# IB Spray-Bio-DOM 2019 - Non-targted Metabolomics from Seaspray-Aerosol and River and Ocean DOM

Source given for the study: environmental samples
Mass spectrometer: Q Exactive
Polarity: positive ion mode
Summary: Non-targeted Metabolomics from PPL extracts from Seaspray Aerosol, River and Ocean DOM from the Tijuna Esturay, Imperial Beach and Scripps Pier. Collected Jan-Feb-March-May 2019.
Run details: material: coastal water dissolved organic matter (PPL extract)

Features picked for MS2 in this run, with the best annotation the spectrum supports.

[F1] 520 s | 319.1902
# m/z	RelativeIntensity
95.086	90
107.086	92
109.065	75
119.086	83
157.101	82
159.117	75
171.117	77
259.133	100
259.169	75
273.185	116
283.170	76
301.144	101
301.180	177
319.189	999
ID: Composition C19H27O4+; not identified further. Estimated probability 1.00.
Fragment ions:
  319.189 C19H27O4+ (precursor)
  301.180 C19H25O3+ (H2O lost)
  283.170 C19H23O2+ (2 H2O lost)
  273.185 C18H25O2+ (CH2O2 lost)
  259.169 C17H23O2+ (C2H4O2 lost)
  259.133 C16H19O3+ (C3H8O lost)
  171.117 C13H15+ (C6H12O4 lost)
  159.117 C12H15+ (C7H12O4 lost)
  157.101 C12H13+ (C7H14O4 lost)
  119.086 C9H11+
  109.065 C7H9O+
  107.086 C8H11+
  95.086 C7H11+

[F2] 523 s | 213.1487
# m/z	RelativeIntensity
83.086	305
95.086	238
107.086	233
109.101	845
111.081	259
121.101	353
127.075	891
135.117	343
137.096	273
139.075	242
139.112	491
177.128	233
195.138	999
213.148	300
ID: Likely formula C12H20O3 ([M+H]+, ion C12H21O3+). Estimated probability 0.95.
Fragment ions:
  213.148 C12H21O3+ (precursor)
  195.138 C12H19O2+ (H2O lost)
  177.128 C12H17O+ (2 H2O lost)
  139.112 C9H15O+ (C3H6O2 lost)
  139.075 C8H11O2+ (C4H10O lost)
  137.096 C9H13O+ (C3H8O2 lost)
  135.117 C10H15+ (C2H6O3 lost)
  127.075 C7H11O2+ (C5H10O lost)
  121.101 C9H13+ (C3H8O3 lost)
  111.081 C7H11O+ (C5H10O2 lost)
  109.101 C8H13+ (C4H8O3 lost)
  107.086 C8H11+ (C4H10O3 lost)
  95.086 C7H11+ (C5H10O3 lost)
  83.086 C6H11+ (C6H10O3 lost)

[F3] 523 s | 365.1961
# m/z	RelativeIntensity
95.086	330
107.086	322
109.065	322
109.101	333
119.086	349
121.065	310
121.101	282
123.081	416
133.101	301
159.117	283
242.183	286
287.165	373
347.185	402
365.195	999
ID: Composition C20H29O6+; not identified further. Estimated probability 0.99.
Fragment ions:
  365.195 C20H29O6+ (precursor)
  347.185 C20H27O5+ (H2O lost)
  287.165 C18H23O3+ (C2H6O3 lost)
  159.117 C12H15+
  133.101 C10H13+
  123.081 C8H11O+
  121.101 C9H13+
  121.065 C8H9O+
  119.086 C9H11+
  109.101 C8H13+
  109.065 C7H9O+
  107.086 C8H11+
  95.086 C7H11+

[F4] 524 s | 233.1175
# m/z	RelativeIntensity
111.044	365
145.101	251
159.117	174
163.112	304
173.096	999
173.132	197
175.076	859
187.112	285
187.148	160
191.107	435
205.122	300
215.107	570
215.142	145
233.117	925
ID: Composition C14H17O3+; not identified further. Estimated probability 1.00.
Fragment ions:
  233.117 C14H17O3+ (precursor)
  215.107 C14H15O2+ (H2O lost)
  205.122 C13H17O2+ (CO lost)
  191.107 C12H15O2+ (C2H2O lost)
  187.112 C13H15O+ (CH2O2 lost)
  175.076 C11H11O2+ (C3H6O lost)
  173.096 C12H13O+ (C2H4O2 lost)
  163.112 C11H15O+ (C3H2O2 lost)
  159.117 C12H15+ (C2H2O3 lost)
  145.101 C11H13+ (C3H4O3 lost)
  111.044 C6H7O2+ (C8H10O lost)

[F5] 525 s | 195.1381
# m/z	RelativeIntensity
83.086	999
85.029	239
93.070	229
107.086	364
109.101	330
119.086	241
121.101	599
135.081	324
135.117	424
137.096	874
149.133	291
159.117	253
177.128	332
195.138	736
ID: Composition C12H19O2+; not identified further. Estimated probability 1.00.
Fragment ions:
  195.138 C12H19O2+ (precursor)
  177.128 C12H17O+ (H2O lost)
  159.117 C12H15+ (2 H2O lost)
  149.133 C11H17+ (CH2O2 lost)
  137.096 C9H13O+ (C3H6O lost)
  135.117 C10H15+ (C2H4O2 lost)
  135.081 C9H11O+ (C3H8O lost)
  121.101 C9H13+ (C3H6O2 lost)
  119.086 C9H11+ (C3H8O2 lost)
  109.101 C8H13+ (C4H6O2 lost)
  107.086 C8H11+ (C4H8O2 lost)
  93.070 C7H9+ (C5H10O2 lost)
  85.029 C4H5O2+ (C8H14 lost)
  83.086 C6H11+ (C6H8O2 lost)

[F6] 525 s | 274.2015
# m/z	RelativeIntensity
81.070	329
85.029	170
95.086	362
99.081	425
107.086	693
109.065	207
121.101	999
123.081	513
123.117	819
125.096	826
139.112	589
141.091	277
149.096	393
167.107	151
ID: Composition C14H28NO4+; not identified further. Estimated probability 0.99.
Fragment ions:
  149.096 C10H13O+ (C4H15NO3 lost)
  141.091 C8H13O2+ (C6H15NO2 lost)
  139.112 C9H15O+ (C5H13NO3 lost)
  125.096 C8H13O+ (C6H15NO3 lost)
  123.117 C9H15+ (C5H13NO4 lost)
  123.081 C8H11O+ (C6H17NO3 lost)
  121.101 C9H13+ (C5H15NO4 lost)
  109.065 C7H9O+ (C7H19NO3 lost)
  107.086 C8H11+ (C6H17NO4 lost)
  99.081 C6H11O+ (C8H17NO3 lost)
  95.086 C7H11+ (C7H17NO4 lost)
  85.029 C4H5O2+ (C10H23NO2 lost)
  81.070 C6H9+ (C8H19NO4 lost)

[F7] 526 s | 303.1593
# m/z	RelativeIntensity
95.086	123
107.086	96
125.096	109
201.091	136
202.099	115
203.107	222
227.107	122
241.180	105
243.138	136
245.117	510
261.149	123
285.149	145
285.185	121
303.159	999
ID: Composition C18H23O4+; not identified further. Estimated probability 1.00.
Fragment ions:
  303.159 C18H23O4+ (precursor)
  285.149 C18H21O3+ (H2O lost)
  261.149 C16H21O3+ (C2H2O lost)
  245.117 C15H17O3+ (C3H6O lost)
  243.138 C16H19O2+ (C2H4O2 lost)
  227.107 C15H15O2+ (C3H8O2 lost)
  203.107 C13H15O2+ (C5H8O2 lost)
  202.099 C13H14O2+•
  201.091 C13H13O2+ (C5H10O2 lost)
  125.096 C8H13O+ (C10H10O3 lost)
  107.086 C8H11+ (C10H12O4 lost)
  95.086 C7H11+

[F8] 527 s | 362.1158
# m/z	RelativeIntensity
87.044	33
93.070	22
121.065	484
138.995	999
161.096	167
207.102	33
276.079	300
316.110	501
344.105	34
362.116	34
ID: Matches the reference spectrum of bezafibrate. Formula C19H20ClNO4, ion [M+H]+, structure CC(C)(Oc1ccc(CCNC(=O)c2ccc(Cl)cc2)cc1)C(=O)O. Class: Benzenoids / Benzene and substituted derivatives.
Fragment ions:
  362.116 C19H21ClNO4+ (precursor)
  344.105 C19H19ClNO3+ (H2O lost)
  316.110 C18H19ClNO2+ (CH2O2 lost)
  276.079 C15H15ClNO2+ (piece *Oc1ccc(CCNC(=O)c2ccc(Cl)cc2)cc1)
  207.102 C12H15O3+ (piece *CCc1ccc(OC(C)(C)C(=O)O)cc1)
  161.096 C11H13O+
  138.995 C7H4ClO+ (piece *C(=O)c1ccc(Cl)cc1)
  121.065 C8H9O+
  87.044 C4H7O2+ (piece *C(C)(C)C(=O)O)

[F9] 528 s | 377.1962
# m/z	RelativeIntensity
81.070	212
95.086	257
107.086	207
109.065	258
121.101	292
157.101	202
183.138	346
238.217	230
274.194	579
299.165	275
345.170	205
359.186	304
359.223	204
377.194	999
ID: Composition C21H29O6+; not identified further. Class: Prenol lipids. Estimated probability 1.00.
Fragment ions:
  377.194 C21H29O6+ (precursor)
  359.186 C21H27O5+ (H2O lost)
  345.170 C20H25O5+ (CH4O lost)
  299.165 C19H23O3+ (C2H6O3 lost)
  274.194 C18H26O2+•
  183.138 C11H19O2+ (C10H10O4 lost)
  157.101 C12H13+
  121.101 C9H13+
  109.065 C7H9O+
  107.086 C8H11+
  95.086 C7H11+
  81.070 C6H9+

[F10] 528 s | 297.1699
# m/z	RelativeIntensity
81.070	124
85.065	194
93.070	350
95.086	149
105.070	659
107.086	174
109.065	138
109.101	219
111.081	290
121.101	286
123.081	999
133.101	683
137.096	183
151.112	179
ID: Composition C16H25O5+; not identified further. Estimated probability 1.00.
Fragment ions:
  151.112 C10H15O+ (C6H10O4 lost)
  137.096 C9H13O+ (C7H12O4 lost)
  133.101 C10H13+ (C6H12O5 lost)
  123.081 C8H11O+ (C8H14O4 lost)
  121.101 C9H13+ (C7H12O5 lost)
  111.081 C7H11O+ (C9H14O4 lost)
  109.101 C8H13+ (C8H12O5 lost)
  109.065 C7H9O+ (C9H16O4 lost)
  107.086 C8H11+ (C8H14O5 lost)
  105.070 C8H9+ (C8H16O5 lost)
  95.086 C7H11+
  93.070 C7H9+
  85.065 C5H9O+
  81.070 C6H9+

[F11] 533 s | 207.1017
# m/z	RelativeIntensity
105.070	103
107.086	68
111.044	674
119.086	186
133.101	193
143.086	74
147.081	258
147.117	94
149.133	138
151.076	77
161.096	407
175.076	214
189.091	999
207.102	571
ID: Composition C12H15O3+; not identified further. Estimated probability 1.00.
Fragment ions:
  207.102 C12H15O3+ (precursor)
  189.091 C12H13O2+ (H2O lost)
  175.076 C11H11O2+ (CH4O lost)
  161.096 C11H13O+ (CH2O2 lost)
  151.076 C9H11O2+ (C3H4O lost)
  147.081 C10H11O+ (C2H4O2 lost)
  143.086 C11H11+ (CH2O2 + H2O lost)
  133.101 C10H13+ (C2H2O3 lost)
  119.086 C9H11+ (C3H4O3 lost)
  111.044 C6H7O2+ (C6H8O lost)
  107.086 C8H11+ (C4H4O3 lost)
  105.070 C8H9+ (C4H6O3 lost)

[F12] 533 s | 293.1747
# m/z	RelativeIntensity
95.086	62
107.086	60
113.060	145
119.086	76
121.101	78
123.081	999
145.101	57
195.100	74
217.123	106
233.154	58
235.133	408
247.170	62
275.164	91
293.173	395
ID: Composition C17H25O4+; not identified further. Estimated probability 1.00.
Fragment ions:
  293.173 C17H25O4+ (precursor)
  275.164 C17H23O3+ (H2O lost)
  247.170 C16H23O2+ (CH2O2 lost)
  235.133 C14H19O3+ (C3H6O lost)
  233.154 C15H21O2+ (C2H4O2 lost)
  217.123 C14H17O2+ (C3H8O2 lost)
  145.101 C11H13+ (C6H12O4 lost)
  123.081 C8H11O+ (C9H14O3 lost)
  121.101 C9H13+ (C8H12O4 lost)
  119.086 C9H11+ (C8H14O4 lost)
  113.060 C6H9O2+ (C11H16O2 lost)
  107.086 C8H11+ (C9H14O4 lost)
  95.086 C7H11+ (C10H14O4 lost)
